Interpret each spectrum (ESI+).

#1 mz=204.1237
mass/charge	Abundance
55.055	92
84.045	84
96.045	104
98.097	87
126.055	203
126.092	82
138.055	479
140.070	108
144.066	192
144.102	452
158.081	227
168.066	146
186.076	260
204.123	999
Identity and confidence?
The ion is C9H18NO4+. Class: Carboxylic acids and derivatives. tR 9.6 min.
Annotated peaks: 55.055: C4H7+ | 84.045: C4H6NO+ | 96.045: C5H6NO+ | 98.097: C6H12N+ | 126.055: C6H8NO2+ (loss of C3H10O2) | 126.092: C7H12NO+ (loss of C2H6O3) | 138.055: C7H8NO2+ (loss of C2H10O2) | 140.070: C7H10NO2+ (loss of C2H8O2) | 144.066: C6H10NO3+ (loss of C3H8O) | 144.102: C7H14NO2+ (loss of C2H4O2) | 158.081: C7H12NO3+ (loss of C2H6O) | 204.123: C9H18NO4+ precursor

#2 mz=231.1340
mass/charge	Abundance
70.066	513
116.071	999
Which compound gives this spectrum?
The ion is C10H19N2O4+. Class: Carboxylic acids and derivatives. tR 9.5 min.
Annotated peaks: 70.066: C4H8N+ | 116.071: C5H10NO2+

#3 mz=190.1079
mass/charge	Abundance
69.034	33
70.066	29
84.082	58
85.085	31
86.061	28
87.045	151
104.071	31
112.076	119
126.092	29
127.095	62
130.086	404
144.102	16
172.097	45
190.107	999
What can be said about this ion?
The ion is C8H16NO4+. tR 9.6 min.
Annotated peaks: 69.034: C4H5O+ | 70.066: C4H8N+ | 84.082: C5H10N+ | 86.061: C4H8NO+ | 87.045: C4H7O2+ | 104.071: C4H10NO2+ (loss of C4H6O2) | 112.076: C6H10NO+ (loss of C2H6O3) | 126.092: C7H12NO+ (loss of CH2O2 + H2O) | 130.086: C6H12NO2+ (loss of C2H4O2) | 172.097: C8H14NO3+ (loss of H2O) | 190.107: C8H16NO4+ precursor

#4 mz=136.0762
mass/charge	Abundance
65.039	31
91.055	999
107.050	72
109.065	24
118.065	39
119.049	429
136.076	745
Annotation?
The ion is C8H10NO+. Class: Phenols. tR 9.5 min.
Annotated peaks: 91.055: C7H7+ (loss of CH3NO) | 107.050: C7H7O+ (loss of CH3N) | 119.049: C8H7O+ (loss of NH3) | 136.076: C8H10NO+ precursor

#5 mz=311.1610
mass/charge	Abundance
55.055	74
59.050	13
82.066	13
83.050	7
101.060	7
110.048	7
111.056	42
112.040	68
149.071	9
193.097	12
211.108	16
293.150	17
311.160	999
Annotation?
Likely formula C15H22N2O5 ([M+H]+, ion C15H23N2O5+). tR 9.4 min.
Annotated peaks: 55.055: C4H7+ | 59.050: C3H7O+ | 82.066: C5H8N+ | 83.050: C5H7O+ | 101.060: C5H9O2+ | 110.048: C5H6N2O+• | 111.056: C5H7N2O+ | 112.040: C5H6NO2+ | 149.071: C8H9N2O+ | 193.097: C10H13N2O2+ | 211.108: C10H15N2O3+ | 293.150: C15H21N2O4+ (loss of H2O) | 311.160: C15H23N2O5+ precursor
Possible structures for C15H22N2O5 [M+H]+ (probability): 5-[[3-(4-carboxybutoxy)-2-pyridinyl]amino]pentanoic acid, O=C(O)CCCCNc1ncccc1OCCCCC(=O)O, p=0.33 | O=C(O)CCCCN(CCCCC(=O)O)c1ncccc1O (in silico), p=0.04 | none of these, p=0.63

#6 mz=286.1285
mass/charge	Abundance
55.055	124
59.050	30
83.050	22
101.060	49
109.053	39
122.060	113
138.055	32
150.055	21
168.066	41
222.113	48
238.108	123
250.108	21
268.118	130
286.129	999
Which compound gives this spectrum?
C13H20NO6+ fits the precursor and fragments; [M+H]+ of C13H19NO6. Structure not assigned. tR 9.3 min.
Annotated peaks: 55.055: C4H7+ | 59.050: C3H7O+ | 83.050: C5H7O+ | 101.060: C5H9O2+ | 109.053: C6H7NO+• | 122.060: C7H8NO+ | 138.055: C7H8NO2+ | 150.055: C8H8NO2+ | 168.066: C8H10NO3+ | 222.113: C12H16NO3+ (loss of CH2O2 + H2O) | 238.108: C12H16NO4+ (loss of CH4O2) | 250.108: C13H16NO4+ (loss of 2 H2O) | 268.118: C13H18NO5+ (loss of H2O) | 286.129: C13H20NO6+ precursor

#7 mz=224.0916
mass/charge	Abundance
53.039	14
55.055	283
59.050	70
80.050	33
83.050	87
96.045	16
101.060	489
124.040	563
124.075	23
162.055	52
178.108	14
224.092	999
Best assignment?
The ion is C11H14NO4+. Class: Pyridines and derivatives. tR 9.4 min.
Annotated peaks: 55.055: C4H7+ | 59.050: C3H7O+ | 80.050: C5H6N+ | 83.050: C5H7O+ | 101.060: C5H9O2+ | 124.040: C6H6NO2+ | 124.075: C7H10NO+ | 162.055: C9H8NO2+ (loss of C2H6O2) | 224.092: C11H14NO4+ precursor

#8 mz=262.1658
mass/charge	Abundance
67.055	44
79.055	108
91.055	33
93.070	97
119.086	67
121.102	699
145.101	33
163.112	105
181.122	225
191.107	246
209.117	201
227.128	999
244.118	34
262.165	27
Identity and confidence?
Likely formula C12H20O5 ([M+NH4]+, ion C12H24NO5+). tR 9.7 min.
Annotated peaks: 67.055: C5H7+ | 79.055: C6H7+ | 93.070: C7H9+ | 119.086: C9H11+ | 121.102: C9H13+ | 163.112: C11H15O+ (loss of CH9NO4) | 181.122: C11H17O2+ (loss of CH7NO3) | 191.107: C12H15O2+ (loss of H9NO3) | 209.117: C12H17O3+ (loss of 2 H2O + NH3) | 227.128: C12H19O4+ (loss of H2O + NH3) | 262.165: C12H24NO5+ precursor

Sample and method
Species: Homo sapiens
MS platform: Thermo Q Exactive HF hybrid Orbitrap
Run details: clinical group: peanut allergic; material: feces; allergic infant: Allergic 8 yrs; chromatography: HILIC; SeQuant ZIC-pHILIC (150 x 2.1 mm,5um)
Study: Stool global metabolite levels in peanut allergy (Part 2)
